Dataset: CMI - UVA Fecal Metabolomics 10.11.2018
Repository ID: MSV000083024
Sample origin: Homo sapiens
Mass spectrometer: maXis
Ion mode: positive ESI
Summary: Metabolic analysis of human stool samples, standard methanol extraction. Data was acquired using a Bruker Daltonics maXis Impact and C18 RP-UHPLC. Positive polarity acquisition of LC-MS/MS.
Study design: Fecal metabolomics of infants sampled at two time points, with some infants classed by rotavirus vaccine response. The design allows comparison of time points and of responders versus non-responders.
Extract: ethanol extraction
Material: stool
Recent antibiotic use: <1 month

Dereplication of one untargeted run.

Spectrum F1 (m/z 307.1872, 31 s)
84.0806 (23, C5H10N+), 86.0967 (15, C5H12N+), 126.0926 (27, C7H12NO+), 128.1071 (21, C7H14NO+), 164.1080 (14, C10H14NO+), 223.1448 (100, C12H19N2O2+ loss of CH8O4), 224.1496 (19), 253.1581 (20), 289.1768 (30, C13H25N2O5+ loss of H2O), 307.1892 (37, C13H27N2O6+ precursor)
Best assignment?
Ion C13H27N2O6+, likely [M+H]+ of C13H26N2O6; structure open.
Structure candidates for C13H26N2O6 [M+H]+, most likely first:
  CC(=O)NCCCCCNCC(=O)C(O)C(O)C(O)CO (in silico): 0.18
  CC(=O)NCCCCCNCC1(O)OC(CO)C(O)C1O (in silico): 0.03
  not listed: 0.79

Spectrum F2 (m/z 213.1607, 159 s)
109.0760 (6, C6H9N2+), 151.1238 (12, C9H15N2+ loss of C2H6O2), 165.1393 (24, C10H17N2+ loss of CH4O2), 166.0863 (6), 166.1480 (13), 167.1545 (8, C10H19N2+ loss of CH2O2), 169.0856 (5), 195.0984 (9), 195.1506 (56, C11H19N2O+ loss of H2O), 213.1618 (100, C11H21N2O2+ precursor)
Best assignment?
Ion formula C11H21N2O2+; adduct and structure open.

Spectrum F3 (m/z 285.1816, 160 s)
89.0605 (13), 116.0715 (15, C5H10NO2+), 136.1120 (9, C9H14N+), 177.1367 (17), 219.1513 (11), 221.1625 (17), 249.1604 (54, C14H21N2O2+ loss of 2 H2O), 267.1721 (64, C14H23N2O3+ loss of H2O), 283.1636 (11), 285.1818 (100, C14H25N2O4+ precursor)
Best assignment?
Ion C14H25N2O4+, likely [M+H]+ of C14H24N2O4; structure open.

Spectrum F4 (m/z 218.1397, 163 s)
97.0661 (10, C6H9O+), 99.0445 (15, C5H7O2+), 123.0794 (13), 125.0639 (9), 144.0797 (10), 155.1071 (8, C9H15O2+ loss of CH5NO2), 165.0915 (13, C10H13O2+ loss of 2 H2O + NH3), 183.1025 (100, C10H15O3+ loss of H2O + NH3), 184.1042 (17), 204.0928 (12)
What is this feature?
Ion formula C10H20NO4+; adduct and structure open.

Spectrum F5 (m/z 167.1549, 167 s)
79.0531 (10), 84.9597 (16), 86.0959 (28, C5H12N+ loss of C5H7N), 94.0647 (10, C6H8N+ loss of C4H11N), 120.0816 (12), 123.0817 (30), 125.9856 (10), 150.1274 (93, C10H16N+ loss of NH3), 151.1310 (11), 167.1543 (100, C10H19N2+ precursor)
Identity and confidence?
Ion formula C10H19N2+; adduct and structure open.
